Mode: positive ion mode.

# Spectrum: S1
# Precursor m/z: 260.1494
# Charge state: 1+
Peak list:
picco 86.0965 int. 43 C5H12N+ (C7H10O5 lost)
picco 87.0442 int. 13 C4H7O2+ (C8H15NO3 lost)
picco 100.0393 int. 15 C4H6NO2+ (C8H16O3 lost)
picco 115.0390 int. 100 C5H7O3+ (C7H15NO2 lost)
picco 146.1176 int. 9 C7H16NO2+ (C5H6O3 lost)
picco 165.0916 int. 4 C10H13O2+ (C2H9NO3 lost)
picco 168.1020 int. 25 C9H14NO2+ (C3H8O3 lost)
picco 200.1282 int. 33 C10H18NO3+ (C2H4O2 lost)
picco 228.1232 int. 20 C11H18NO4+ (CH4O lost)
ID: Ion formula C12H22NO5+; adduct and structure open. Class: Carboxylic acids and derivatives. RT 6.3 min.

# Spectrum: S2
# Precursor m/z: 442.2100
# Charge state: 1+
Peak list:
picco 301.1434 int. 53 C18H21O4+ (C3H11NO5 lost)
picco 329.1383 int. 79 C19H21O5+ (C2H11NO4 lost)
picco 333.1342 int. 45 C18H21O6+ (C3H11NO3 lost)
picco 347.1493 int. 70 C19H23O6+ (C2H9NO3 lost)
picco 361.1650 int. 56 C20H25O6+ (CH7NO3 lost)
picco 375.1442 int. 73 C20H23O7+ (CH9NO2 lost)
picco 389.1569 int. 48
picco 393.1571 int. 70
picco 407.1719 int. 100 C21H27O8+ (H2O + NH3 lost)
picco 425.1864 int. 51
ID: Ion formula C21H32NO9+; adduct and structure open. RT 6.3 min.

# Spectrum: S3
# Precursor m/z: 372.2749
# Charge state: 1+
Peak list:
picco 81.0701 int. 22 C6H9+
picco 85.0286 int. 79 C4H5O2+
picco 86.0965 int. 39 C5H12N+
picco 95.0856 int. 26 C7H11+
picco 99.0441 int. 13 C5H7O2+
picco 146.1176 int. 10 C7H16NO2+
picco 151.1482 int. 18 C11H19+
picco 175.1482 int. 11 C13H19+ (C7H19NO5 lost)
picco 199.1805 int. 20
picco 372.2754 int. 100 C20H38NO5+ (precursor)
ID: [M+H]+ of CAR 13:1;O, C20H37NO5 (rule-based lipid annotation). The places of the oxygens and of any double bond are not determined. RT 6.3 min.

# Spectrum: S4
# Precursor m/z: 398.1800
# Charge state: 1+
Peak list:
picco 115.0755 int. 100 C6H11O2+
picco 117.0547 int. 68 C5H9O3+
picco 260.2009 int. 65
picco 303.1223 int. 73 C17H19O5+ (C2H9NO3 lost)
picco 335.1491 int. 59 C18H23O6+ (CH5NO2 lost)
picco 349.1282 int. 72 C18H21O7+ (CH7NO lost)
picco 363.1438 int. 100 C19H23O7+ (H2O + NH3 lost)
picco 363.1810 int. 74
picco 380.2586 int. 72
picco 381.1538 int. 90 C19H25O8+ (NH3 lost)
ID: Ion formula C19H28NO8+; adduct and structure open. RT 6.4 min.

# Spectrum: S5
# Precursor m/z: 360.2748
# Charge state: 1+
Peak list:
picco 85.0286 int. 100 C4H5O2+
picco 99.0441 int. 45 C5H7O2+
picco 163.1483 int. 7 C12H19+ (C7H19NO5 lost)
picco 181.1586 int. 7 C12H21O+ (C7H17NO4 lost)
picco 205.0864 int. 6
picco 265.1087 int. 7
picco 283.1899 int. 18 C16H27O4+ (C3H11NO lost)
picco 311.1138 int. 8
picco 325.1298 int. 6
picco 360.2767 int. 90 C19H38NO5+ (precursor)
ID: acylcarnitine; CAR 12:0;O; C19H37NO5; [M+H]+. Only the carbons, unsaturation and extra oxygens of the chain are known. RT 6.4 min.

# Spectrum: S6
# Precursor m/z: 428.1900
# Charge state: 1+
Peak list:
picco 117.0547 int. 66 C5H9O3+
picco 155.1067 int. 100 C9H15O2+
picco 315.1223 int. 48 C18H19O5+ (C2H11NO4 lost)
picco 333.1331 int. 71 C18H21O6+ (C2H9NO3 lost)
picco 361.1278 int. 60 C19H21O7+ (CH9NO2 lost)
picco 365.1594 int. 58 C19H25O7+ (CH5NO2 lost)
picco 379.1393 int. 75 C19H23O8+ (CH7NO lost)
picco 393.1536 int. 87 C20H25O8+ (H2O + NH3 lost)
picco 393.1934 int. 46
picco 411.1609 int. 59
ID: C20H30NO9+; most likely C20H26O9 as [M+NH4]+. No structure assigned. RT 6.4 min.

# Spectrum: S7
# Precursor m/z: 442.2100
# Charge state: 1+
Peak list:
picco 287.1280 int. 52
picco 315.1226 int. 55 C18H19O5+ (C3H13NO4 lost)
picco 329.1380 int. 75 C19H21O5+ (C2H11NO4 lost)
picco 347.1494 int. 85 C19H23O6+ (C2H9NO3 lost)
picco 375.1442 int. 74 C20H23O7+ (CH9NO2 lost)
picco 379.1784 int. 51
picco 389.1585 int. 54 C21H25O7+ (2 H2O + NH3 lost)
picco 393.1563 int. 67 C20H25O8+ (CH7NO lost)
picco 407.1718 int. 100 C21H27O8+ (H2O + NH3 lost)
picco 425.1826 int. 54 C21H29O9+ (NH3 lost)
ID: C21H32NO9+; most likely C21H28O9 as [M+NH4]+. No structure assigned. RT 6.4 min.

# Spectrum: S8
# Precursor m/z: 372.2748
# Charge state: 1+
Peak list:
picco 81.0701 int. 10 C6H9+
picco 85.0286 int. 47 C4H5O2+
picco 95.0856 int. 16 C7H11+
picco 99.0441 int. 100 C5H7O2+
picco 109.1012 int. 7 C8H13+
picco 117.0548 int. 6 C5H9O3+
picco 295.1914 int. 11 C17H27O4+ (C3H11NO lost)
picco 323.1500 int. 6
picco 337.1660 int. 7
picco 372.2769 int. 60 C20H38NO5+ (precursor)
ID: Lipid: CAR 13:1;O (C20H37NO5, [M+H]+). RT 6.4 min.

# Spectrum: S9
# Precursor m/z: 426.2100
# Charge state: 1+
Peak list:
picco 127.0755 int. 62 C7H11O2+
picco 313.1431 int. 48 C19H21O4+ (C2H11NO4 lost)
picco 331.1540 int. 70 C19H23O5+ (C2H9NO3 lost)
picco 345.1700 int. 49 C20H25O5+ (CH7NO3 lost)
picco 359.1495 int. 57 C20H23O6+ (CH9NO2 lost)
picco 373.1646 int. 63 C21H25O6+ (2 H2O + NH3 lost)
picco 377.1603 int. 74 C20H25O7+ (CH7NO lost)
picco 391.1756 int. 100 C21H27O7+ (H2O + NH3 lost)
picco 409.1464 int. 41
picco 409.1930 int. 65
ID: C21H32NO8+; most likely C21H28O8 as [M+NH4]+. No structure assigned. RT 6.6 min.

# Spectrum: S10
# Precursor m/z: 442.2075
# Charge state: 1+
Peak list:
picco 117.0548 int. 53 C5H9O3+
picco 315.1226 int. 25 C18H19O5+ (C3H13NO4 lost)
picco 329.1382 int. 33 C19H21O5+ (C2H11NO4 lost)
picco 344.1862 int. 100 C20H26NO4+ (CH6O5 lost)
picco 347.1491 int. 34 C19H23O6+ (C2H9NO3 lost)
picco 362.1970 int. 26 C20H28NO5+ (CH4O4 lost)
picco 375.1440 int. 33 C20H23O7+ (CH9NO2 lost)
picco 393.1558 int. 36 C20H25O8+ (CH7NO lost)
picco 407.1712 int. 45 C21H27O8+ (H2O + NH3 lost)
picco 425.1860 int. 23
ID: Ion formula C21H32NO9+; adduct and structure open. RT 6.6 min.

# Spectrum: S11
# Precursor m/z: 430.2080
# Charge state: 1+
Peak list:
picco 99.0442 int. 89 C5H7O2+
picco 275.1280 int. 53
picco 303.1223 int. 73 C17H19O5+ (C3H13NO4 lost)
picco 317.1383 int. 68 C18H21O5+ (C2H11NO4 lost)
picco 335.1490 int. 77 C18H23O6+ (C2H9NO3 lost)
picco 363.1441 int. 96 C19H23O7+ (CH9NO2 lost)
picco 367.1773 int. 56
picco 377.1594 int. 52 C20H25O7+ (2 H2O + NH3 lost)
picco 381.1570 int. 97
picco 395.1709 int. 100 C20H27O8+ (H2O + NH3 lost)
ID: C20H32NO9+; most likely C20H28O9 as [M+NH4]+. No structure assigned. RT 6.6 min.

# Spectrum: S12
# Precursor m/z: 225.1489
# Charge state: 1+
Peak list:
picco 105.0701 int. 20 C8H9+ (C5H12O3 lost)
picco 119.0856 int. 25 C9H11+ (C4H10O3 lost)
picco 121.1013 int. 21 C9H13+ (C4H8O3 lost)
picco 147.0805 int. 35 C10H11O+ (C3H10O2 lost)
picco 151.1119 int. 36 C10H15O+ (C3H6O2 lost)
picco 165.0912 int. 49 C10H13O2+ (C3H8O lost)
picco 165.1276 int. 100 C11H17O+ (C2H4O2 lost)
picco 193.0862 int. 26
picco 207.1380 int. 22 C13H19O2+ (H2O lost)
picco 225.1476 int. 26 C13H21O3+ (precursor)
ID: Ion formula C13H21O3+; adduct and structure open. RT 6.6 min.

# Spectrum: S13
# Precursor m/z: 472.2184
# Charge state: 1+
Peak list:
picco 117.0548 int. 100 C5H9O3+
picco 299.1280 int. 23
picco 345.1339 int. 27 C19H21O6+ (C3H13NO4 lost)
picco 359.1488 int. 29 C20H23O6+ (C2H11NO4 lost)
picco 363.1450 int. 20 C19H23O7+ (C3H11NO3 lost)
picco 377.1623 int. 28
picco 405.1548 int. 39 C21H25O8+ (CH9NO2 lost)
picco 423.1674 int. 31
picco 437.1831 int. 34
picco 447.3493 int. 20
ID: C22H34NO10+; most likely C22H30O10 as [M+NH4]+. No structure assigned. RT 6.7 min.

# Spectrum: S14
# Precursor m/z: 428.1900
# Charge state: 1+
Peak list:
picco 81.0702 int. 24 C6H9+
picco 117.0548 int. 100 C5H9O3+
picco 129.0911 int. 46 C7H13O2+
picco 315.1227 int. 24 C18H19O5+ (C2H11NO4 lost)
picco 333.1332 int. 31 C18H21O6+ (C2H9NO3 lost)
picco 361.1656 int. 27
picco 379.1385 int. 35 C19H23O8+ (CH7NO lost)
picco 393.1531 int. 35 C20H25O8+ (H2O + NH3 lost)
picco 393.1927 int. 28
picco 410.2278 int. 37
ID: C20H30NO9+; most likely C20H26O9 as [M+NH4]+. No structure assigned. RT 6.7 min.

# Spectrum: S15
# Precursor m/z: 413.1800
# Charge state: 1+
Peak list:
picco 101.0598 int. 4 C5H9O2+
picco 111.0441 int. 7 C6H7O2+
picco 129.0547 int. 3 C6H9O3+
picco 169.0473 int. 3 C6H10NaO4+
picco 187.0968 int. 10 C9H15O4+
picco 209.0787 int. 4 C9H14NaO4+
picco 227.0893 int. 31 C9H16NaO5+ (C9H14O4 lost)
picco 245.1381 int. 5 C12H21O5+ (C6H9NaO4 lost)
picco 267.1204 int. 14 C12H20NaO5+ (C6H10O4 lost)
picco 413.1788 int. 100 C18H30NaO9+ (precursor)
ID: C18H30NaO9+; most likely C18H30O9 as [M+Na]+. No structure assigned. RT 6.7 min.

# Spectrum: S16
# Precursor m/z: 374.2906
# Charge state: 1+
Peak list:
picco 85.0286 int. 100 C4H5O2+
picco 99.0442 int. 13 C5H7O2+
picco 177.1640 int. 8 C13H21+ (C7H19NO5 lost)
picco 195.1745 int. 9 C13H23O+ (C7H17NO4 lost)
picco 297.2059 int. 20 C17H29O4+ (C3H11NO lost)
picco 374.2909 int. 85 C20H40NO5+ (precursor)
ID: acylcarnitine; CAR 13:0;O; C20H39NO5; [M+H]+. RT 6.7 min.

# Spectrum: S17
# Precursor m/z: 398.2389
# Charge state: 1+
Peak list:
picco 89.0598 int. 4 C4H9O2+
picco 115.0755 int. 28 C6H11O2+
picco 117.0547 int. 100 C5H9O3+
picco 133.0860 int. 5 C6H13O3+
picco 143.1068 int. 9 C8H15O2+
picco 161.0811 int. 12 C7H13O4+
ID: C17H36NO9+; most likely C17H32O9 as [M+NH4]+. No structure assigned. Class: Carboxylic acids and derivatives. RT 6.7 min.
Candidates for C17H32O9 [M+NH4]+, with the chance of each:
C=COCCOCCOCCOCCOCCOCCOCC(=O)OC, p=0.44
C=COCCOCCOCCOCCOCCOCCOCCC(=O)O, p=0.05
CCCC(=O)OCCOCCOCCOCCOCCOCC(=O)OC, p=0.03
none of these, p=0.48

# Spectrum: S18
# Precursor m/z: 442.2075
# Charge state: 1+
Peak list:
picco 89.0599 int. 63 C4H9O2+
picco 301.1437 int. 65 C18H21O4+ (C3H11NO5 lost)
picco 315.1229 int. 66 C18H19O5+ (C3H13NO4 lost)
picco 329.1383 int. 73 C19H21O5+ (C2H11NO4 lost)
picco 347.1495 int. 88 C19H23O6+ (C2H9NO3 lost)
picco 365.1599 int. 67 C19H25O7+ (C2H7NO2 lost)
picco 375.1442 int. 92 C20H23O7+ (CH9NO2 lost)
picco 393.1562 int. 100 C20H25O8+ (CH7NO lost)
picco 407.1688 int. 100 C21H27O8+ (H2O + NH3 lost)
picco 425.1837 int. 64
ID: C21H32NO9+; most likely C21H28O9 as [M+NH4]+. No structure assigned. RT 6.7 min.

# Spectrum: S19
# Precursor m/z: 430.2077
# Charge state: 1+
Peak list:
picco 99.0442 int. 75 C5H7O2+
picco 168.1022 int. 100 C9H14NO2+
picco 257.1176 int. 38
picco 303.1226 int. 46 C17H19O5+ (C3H13NO4 lost)
picco 317.1385 int. 55 C18H21O5+ (C2H11NO4 lost)
picco 321.1334 int. 37 C17H21O6+ (C3H11NO3 lost)
picco 335.1490 int. 59 C18H23O6+ (C2H9NO3 lost)
picco 363.1440 int. 71 C19H23O7+ (CH9NO2 lost)
picco 381.1555 int. 69 C19H25O8+ (CH7NO lost)
picco 395.1701 int. 57 C20H27O8+ (H2O + NH3 lost)
ID: Ion formula C20H32NO9+; adduct and structure open. RT 6.8 min.

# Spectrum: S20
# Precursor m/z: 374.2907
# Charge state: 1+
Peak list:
picco 85.0286 int. 100 C4H5O2+
picco 99.0442 int. 40 C5H7O2+
picco 138.0551 int. 11 C7H8NO2+
picco 177.1640 int. 8 C13H21+ (C7H19NO5 lost)
picco 195.1746 int. 9 C13H23O+ (C7H17NO4 lost)
picco 279.1240 int. 8
picco 297.2058 int. 18 C17H29O4+ (C3H11NO lost)
picco 307.1553 int. 12
picco 325.1296 int. 9
picco 374.2920 int. 85 C20H40NO5+ (precursor)
ID: [M+H]+ of CAR 13:0;O, C20H39NO5 (rule-based lipid annotation). RT 6.8 min.

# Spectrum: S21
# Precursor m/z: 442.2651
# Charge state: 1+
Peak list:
picco 115.0755 int. 26 C6H11O2+
picco 117.0547 int. 100 C5H9O3+
picco 161.0810 int. 13 C7H13O4+
ID: C19H40NO10+; most likely C19H36O10 as [M+NH4]+. No structure assigned. Class: Carboxylic acids and derivatives. RT 6.8 min.
Candidates, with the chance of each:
C=COCCOCCOCCOCCOCCOCCOCCOCC(=O)OC as [M+NH4]+, p=0.46
NCCOCCOCCOCCOCCOCCOCCOCCOCCC(=O)O as [M+H]+, p=0.06
C=COCCOCCOCCOCCOCCOCCOCCOCCC(=O)O as [M+NH4]+, p=0.04
COC(=O)COCCOCCOCCOCCOCCOCCOCCOCCN as [M+H]+, p=0.04
COC(=O)COCCOCCOCCOCCOCCOCC(=O)OC(C)(C)C as [M+NH4]+, p=0.03
none of these, p=0.37

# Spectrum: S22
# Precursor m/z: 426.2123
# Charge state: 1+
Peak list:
picco 95.0856 int. 21 C7H11+
picco 107.0856 int. 71 C8H11+
picco 121.1012 int. 16 C9H13+
picco 191.0703 int. 16 C11H11O3+
picco 237.0755 int. 16 C12H13O5+ (C9H19NO3 lost)
picco 313.1432 int. 35 C19H21O4+ (C2H11NO4 lost)
picco 331.1540 int. 100 C19H23O5+ (C2H9NO3 lost)
picco 355.1544 int. 28 C21H23O5+ (H9NO3 lost)
picco 373.1648 int. 37 C21H25O6+ (2 H2O + NH3 lost)
picco 391.1755 int. 82 C21H27O7+ (H2O + NH3 lost)
ID: C21H32NO8+; most likely C21H28O8 as [M+NH4]+. No structure assigned. RT 6.9 min.

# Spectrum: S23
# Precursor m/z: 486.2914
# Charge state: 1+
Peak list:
picco 115.0755 int. 26 C6H11O2+
picco 117.0548 int. 100 C5H9O3+
picco 161.0812 int. 12 C7H13O4+
ID: C21H44NO11+; most likely C21H40O11 as [M+NH4]+. No structure assigned. Class: Carboxylic acids and derivatives. RT 6.9 min.
Candidates, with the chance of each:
C=COCCOCCOCCOCCOCCOCCOCCOCCOCC(=O)OC as [M+NH4]+, p=0.50
COC(=O)COCCOCCOCCOCCOCCOCCOCCOCCOCCN as [M+H]+, p=0.05
none of these, p=0.45

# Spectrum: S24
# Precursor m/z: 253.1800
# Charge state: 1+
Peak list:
picco 99.0805 int. 26 C6H11O+ (C9H14O2 lost)
picco 119.0857 int. 13 C9H11+ (C6H14O3 lost)
picco 123.0805 int. 13 C8H11O+ (C7H14O2 lost)
picco 137.0963 int. 12 C9H13O+ (C6H12O2 lost)
picco 175.1484 int. 10 C13H19+ (C2H6O3 lost)
picco 177.1276 int. 64 C12H17O+ (C3H8O2 lost)
picco 179.1432 int. 7 C12H19O+ (C3H6O2 lost)
picco 193.1589 int. 48 C13H21O+ (C2H4O2 lost)
picco 221.1539 int. 100 C14H21O2+ (CH4O lost)
picco 253.1793 int. 10 C15H25O3+ (precursor)
ID: C15H25O3+; most likely C15H24O3 as [M+H]+. No structure assigned. RT 7.0 min.

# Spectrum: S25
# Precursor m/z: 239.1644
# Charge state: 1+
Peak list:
picco 95.0856 int. 21 C7H11+ (C7H12O3 lost)
picco 97.0649 int. 22 C6H9O+ (C8H14O2 lost)
picco 99.0805 int. 20 C6H11O+ (C8H12O2 lost)
picco 119.0857 int. 25 C9H11+ (C5H12O3 lost)
picco 123.0806 int. 19 C8H11O+ (C6H12O2 lost)
picco 137.0963 int. 20 C9H13O+ (C5H10O2 lost)
picco 177.1276 int. 34 C12H17O+ (C2H6O2 lost)
picco 193.1589 int. 100 C13H21O+ (CH2O2 lost)
picco 221.1540 int. 97 C14H21O2+ (H2O lost)
picco 239.1642 int. 79 C14H23O3+ (precursor)
ID: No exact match. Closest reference: 5-(6-Methyl-6-hydroxyheptyl)furan-2(5H)-one, CC(C)(O)CCCCCC1C=CC(=O)O1 ([M+H-H2O]+ 195.1380), shifted by +44.0262 (+C2H4O). Ion formula C14H23O3+. The scaffold is a hypothesis. RT 7.0 min.

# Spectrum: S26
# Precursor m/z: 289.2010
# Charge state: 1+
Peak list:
picco 81.0701 int. 24 C6H9+
picco 95.0856 int. 12 C7H11+ (C8H18O5 lost)
picco 99.0806 int. 16 C6H11O+ (C9H18O4 lost)
picco 111.0442 int. 16 C6H7O2+ (C9H22O3 lost)
picco 113.0962 int. 12 C7H13O+ (C8H16O4 lost)
picco 141.0911 int. 16 C8H13O2+ (C7H16O3 lost)
picco 177.1276 int. 24 C12H17O+ (C3H12O4 lost)
picco 193.1589 int. 51 C13H21O+ (C2H8O4 lost)
picco 221.1540 int. 100 C14H21O2+ (CH8O3 lost)
picco 239.1644 int. 15 C14H23O3+ (CH6O2 lost)
ID: C15H29O5+; most likely C15H28O5 as [M+H]+. No structure assigned. RT 7.0 min.

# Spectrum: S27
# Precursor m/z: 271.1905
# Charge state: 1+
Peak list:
picco 81.0701 int. 20 C6H9+ (C9H18O4 lost)
picco 95.0856 int. 14 C7H11+ (C8H16O4 lost)
picco 97.0649 int. 13 C6H9O+ (C9H18O3 lost)
picco 99.0805 int. 15 C6H11O+ (C9H16O3 lost)
picco 111.0442 int. 12 C6H7O2+ (C9H20O2 lost)
picco 113.0962 int. 10 C7H13O+ (C8H14O3 lost)
picco 177.1276 int. 24 C12H17O+ (C3H10O3 lost)
picco 193.1589 int. 70 C13H21O+ (C2H6O3 lost)
picco 221.1540 int. 100 C14H21O2+ (CH6O2 lost)
picco 239.1644 int. 15 C14H23O3+ (CH4O lost)
ID: C15H27O4+; most likely C15H26O4 as [M+H]+. No structure assigned. RT 7.0 min.

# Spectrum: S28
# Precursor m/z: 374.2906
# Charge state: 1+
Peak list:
picco 85.0287 int. 35 C4H5O2+
picco 99.0442 int. 100 C5H7O2+
picco 191.1069 int. 7 C12H15O2+ (C8H25NO3 lost)
picco 219.1020 int. 13
picco 247.0971 int. 12
picco 265.1090 int. 9
picco 279.1252 int. 13
picco 297.1327 int. 7
picco 307.1198 int. 10
picco 325.1310 int. 14
ID: Ion formula C20H40NO5+; adduct and structure open. RT 7.0 min.

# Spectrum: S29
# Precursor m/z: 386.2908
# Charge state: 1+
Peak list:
picco 85.0285 int. 26 C4H5O2+
picco 95.0856 int. 4 C7H11+
picco 99.0441 int. 100 C5H7O2+
picco 386.2892 int. 36 C21H40NO5+ (precursor)
ID: Ion formula C21H40NO5+; adduct and structure open. RT 7.0 min.

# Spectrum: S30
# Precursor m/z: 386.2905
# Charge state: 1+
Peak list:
picco 85.0285 int. 9 C4H5O2+
picco 99.0441 int. 100 C5H7O2+
picco 327.2167 int. 10 C18H31O5+ (C3H9N lost)
picco 386.2921 int. 30 C21H40NO5+ (precursor)
ID: Ion formula C21H40NO5+; adduct and structure open. RT 7.1 min.

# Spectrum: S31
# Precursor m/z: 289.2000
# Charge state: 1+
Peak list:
picco 81.0699 int. 16 C6H9+
picco 95.0854 int. 21 C7H11+ (C8H18O5 lost)
picco 99.0803 int. 17 C6H11O+ (C9H18O4 lost)
picco 113.0959 int. 17 C7H13O+ (C8H16O4 lost)
picco 129.0544 int. 22 C6H9O3+ (C9H20O2 lost)
picco 155.1064 int. 18 C9H15O2+ (C6H14O3 lost)
picco 175.1479 int. 20 C13H19+ (C2H10O5 lost)
picco 193.1584 int. 93 C13H21O+ (C2H8O4 lost)
picco 221.1534 int. 100 C14H21O2+ (CH8O3 lost)
picco 239.1638 int. 33 C14H23O3+ (CH6O2 lost)
ID: C15H29O5+; most likely C15H28O5 as [M+H]+. No structure assigned. RT 7.1 min.

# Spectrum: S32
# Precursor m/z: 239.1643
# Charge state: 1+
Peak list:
picco 95.0856 int. 26 C7H11+ (C7H12O3 lost)
picco 97.0648 int. 32 C6H9O+ (C8H14O2 lost)
picco 113.0597 int. 23 C6H9O2+ (C8H14O lost)
picco 119.0856 int. 20 C9H11+ (C5H12O3 lost)
picco 125.0598 int. 18 C7H9O2+ (C7H14O lost)
picco 137.0961 int. 24 C9H13O+ (C5H10O2 lost)
picco 155.1067 int. 28 C9H15O2+ (C5H8O lost)
picco 193.1588 int. 100 C13H21O+ (CH2O2 lost)
picco 221.1538 int. 82 C14H21O2+ (H2O lost)
picco 239.1642 int. 52 C14H23O3+ (precursor)
ID: Ion formula C14H23O3+; adduct and structure open. May be an in-source fragment of S31. RT 7.1 min.

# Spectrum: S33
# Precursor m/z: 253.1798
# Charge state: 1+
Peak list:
picco 99.0805 int. 12 C6H11O+ (C9H14O2 lost)
picco 101.0598 int. 13 C5H9O2+ (C10H16O lost)
picco 113.0961 int. 12 C7H13O+ (C8H12O2 lost)
picco 125.0598 int. 11 C7H9O2+ (C8H16O lost)
picco 129.0546 int. 12 C6H9O3+ (C9H16 lost)
picco 177.1275 int. 20 C12H17O+ (C3H8O2 lost)
picco 179.1431 int. 37 C12H19O+ (C3H6O2 lost)
picco 193.1588 int. 28 C13H21O+ (C2H4O2 lost)
picco 221.1538 int. 100 C14H21O2+ (CH4O lost)
picco 253.1788 int. 15 C15H25O3+ (precursor)
ID: C15H25O3+; most likely C15H24O3 as [M+H]+. No structure assigned. Class: Fatty Acyls. RT 7.2 min.

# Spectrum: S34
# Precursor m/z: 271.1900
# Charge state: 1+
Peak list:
picco 85.1013 int. 23 C6H13+ (C9H14O4 lost)
picco 95.0855 int. 15 C7H11+ (C8H16O4 lost)
picco 97.0648 int. 14 C6H9O+ (C9H18O3 lost)
picco 101.0597 int. 11 C5H9O2+ (C10H18O2 lost)
picco 113.0961 int. 31 C7H13O+ (C8H14O3 lost)
picco 129.0546 int. 25 C6H9O3+ (C9H18O lost)
picco 161.1325 int. 11 C12H17+ (C3H10O4 lost)
picco 193.1587 int. 73 C13H21O+ (C2H6O3 lost)
picco 221.1537 int. 100 C14H21O2+ (CH6O2 lost)
picco 239.1642 int. 17 C14H23O3+ (CH4O lost)
ID: C15H27O4+; most likely C15H26O4 as [M+H]+. No structure assigned. RT 7.2 min.

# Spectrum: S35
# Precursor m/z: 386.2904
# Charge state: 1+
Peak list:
picco 99.0441 int. 100 C5H7O2+
picco 327.2167 int. 14 C18H31O5+ (C3H9N lost)
picco 386.2913 int. 28 C21H40NO5+ (precursor)
ID: Ion formula C21H40NO5+; adduct and structure open. RT 7.2 min.

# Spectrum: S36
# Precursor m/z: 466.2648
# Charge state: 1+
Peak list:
picco 101.0598 int. 13 C5H9O2+
picco 111.0441 int. 46 C6H7O2+
picco 129.0547 int. 17 C6H9O3+
picco 155.0703 int. 18 C8H11O3+
picco 169.0861 int. 16 C9H13O3+
picco 187.0966 int. 41 C9H15O4+
picco 227.1280 int. 11 C12H19O4+
picco 245.1384 int. 100 C12H21O5+
picco 373.1861 int. 16 C18H29O8+ (C3H11NO2 lost)
picco 431.2279 int. 39 C21H35O9+ (H2O + NH3 lost)
ID: C21H40NO10+; most likely C21H36O10 as [M+NH4]+. No structure assigned. RT 7.2 min.

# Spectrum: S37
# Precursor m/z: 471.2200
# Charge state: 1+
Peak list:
picco 101.0598 int. 3 C5H9O2+
picco 111.0441 int. 10 C6H7O2+
picco 129.0546 int. 4 C6H9O3+
picco 169.0860 int. 3 C9H13O3+
picco 187.0966 int. 4 C9H15O4+
picco 227.0892 int. 33 C9H16NaO5+
picco 245.1384 int. 11 C12H21O5+
picco 267.1202 int. 16 C12H20NaO5+
picco 413.1783 int. 3 C18H30NaO9+ (C3H6O lost)
picco 471.2205 int. 100 C21H36NaO10+ (precursor)
ID: C21H36NaO10+; most likely C21H36O10 as [M+Na]+. No structure assigned. RT 7.3 min.

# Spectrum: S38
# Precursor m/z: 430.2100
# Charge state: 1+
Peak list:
picco 137.0598 int. 87 C8H9O2+
picco 275.1279 int. 56
picco 277.1798 int. 52 C17H25O3+ (C3H7NO6 lost)
picco 303.1224 int. 67 C17H19O5+ (C3H13NO4 lost)
picco 321.1331 int. 65 C17H21O6+ (C3H11NO3 lost)
picco 335.1488 int. 80 C18H23O6+ (C2H9NO3 lost)
picco 353.1596 int. 57 C18H25O7+ (C2H7NO2 lost)
picco 363.1437 int. 90 C19H23O7+ (CH9NO2 lost)
picco 381.1543 int. 100 C19H25O8+ (CH7NO lost)
picco 395.1673 int. 68
ID: C20H32NO9+; most likely C20H28O9 as [M+NH4]+. No structure assigned. RT 7.4 min.

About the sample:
Source given for the study: environmental samples
MS platform: Q Exactive
Material: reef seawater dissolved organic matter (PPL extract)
Setting: coral reef, Moorea
Extract: solid-phase extraction (PPL)
Project: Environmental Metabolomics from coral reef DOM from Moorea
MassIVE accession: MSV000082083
